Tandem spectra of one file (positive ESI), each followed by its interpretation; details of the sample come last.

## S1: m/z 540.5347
98.1003 [56]
109.1027 [50]
151.1552 [45]
185.2109 [46]
223.1277 [46]
226.2650 [48]
252.2669 [87]
253.2702 [81]
254.2396 [45]
263.3274 [45]
264.2697 [999] = C18H34N+
265.2707 [207]
266.2841 [57] = C18H36N+
282.2789 [394] = C18H36NO+
283.2844 [115]
284.2943 [101] = C18H38NO+
300.2891 [76] = C18H38NO2+
540.5390 [91] = precursor
Annotation: Ion formula C34H70NO3+; adduct and structure open. Retention 7.1 min.

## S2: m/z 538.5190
236.2381 [51] = C16H30N+
252.2675 [192] = C17H34N+
253.2696 [45]
264.2691 [999] = C18H34N+
265.2715 [268]
282.2790 [182] = C18H36NO+
283.2874 [43]
300.2893 [52] = C18H38NO2+
Annotation: Cer 18:1;O2/16:0, C34H67NO3, [M+H]+; ceramide by its class-specific fragments. Retention 7.2 min.

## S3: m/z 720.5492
104.1087 [44]
117.0681 [54]
184.0748 [999] = C12H10NO+
185.0783 [131]
227.1344 [63]
256.2724 [58]
261.1859 [47] = C17H25O2+
264.2652 [66]
265.2527 [43] = C18H33O+
272.2559 [51]
300.2865 [60]
411.3743 [46]
497.3435 [44]
538.5106 [152]
539.5200 [59] = C38H67O+
557.5172 [68]
579.5354 [51] = C37H71O4+
720.5554 [54] = precursor
Annotation: Ion formula C39H79NO8P+; adduct and structure open. Class: Glycerophospholipids. Retention 7.2 min.

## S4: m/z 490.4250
111.1169 [42] = C8H15+
147.0835 [45]
149.0963 [51] = C10H13O+
153.0917 [42] = C9H13O2+
154.0975 [32]
165.0910 [452] = C10H13O2+
166.0936 [45]
189.1269 [30] = C13H17O+
207.1021 [999] = C12H15O3+
208.1064 [145]
431.3878 [39] = C29H51O2+ loss of C2H5NO
Annotation: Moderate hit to alpha-TOCHOPHERYL ACETATE, CC(=O)Oc1c(C)c(C)c2c(c1C)CCC(C)(CCCC(C)CCCC(C)CCCC(C)C)O2; C31H52O3 as [M+NH4]+. The formula is firmer than the structure. Chain, branch and double-bond positions are not determined. Compound class: Prenol lipids. Retention 7.5 min.

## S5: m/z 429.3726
107.0873 [69]
109.1035 [64]
137.0981 [65]
149.0965 [221] = C10H13O+
163.1120 [284] = C11H15O+
165.0915 [999] = C10H13O2+
166.0945 [81]
175.1121 [116] = C12H15O+
177.0916 [162] = C11H13O2+
179.1069 [64] = C11H15O2+
187.1138 [81]
189.1281 [92] = C13H17O+
191.1071 [241] = C12H15O2+
201.1270 [99] = C14H17O+
205.1222 [214] = C13H17O2+
206.1248 [84]
219.1377 [86] = C14H19O2+
429.3725 [138] = precursor
Annotation: Ion formula C29H49O2+; adduct and structure open. Class: Prenol lipids. Retention 7.6 min.
Structure candidates, most likely first: Cc1c(C)c2c(c(C)c1O)C=CC(C)(CCCC(C)CCCC(C)CCCC(C)C)O2 as [M+H]+ (0.12); Tocopherylquinone, CC1=C(C)C(=O)C(CCC(C)(O)CCCC(C)CCCC(C)CCCC(C)C)=C(C)C1=O as [M+H-H2O]+ (0.09); Cc1c(C)c2c(c(C)c1O)CCC(C)(CCCC(C)CCCC(C)CCCC(C)(C)O)O2 as [M+H-H2O]+ (0.04); 13-hydroxy-alpha-tocopherol, Cc1c(C)c2c(c(C)c1O)CCC(C)(CCCC(C)CCCC(C)CCCC(C)CO)O2 as [M+H-H2O]+ (0.03); none of these (0.72)

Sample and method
Source: Mus musculus
Mass spectrometer: impact
Material: feces
Genotype: ApoE knockout
Project: ApoE-Knockout Mice Hypoxia Antibiotics
Repository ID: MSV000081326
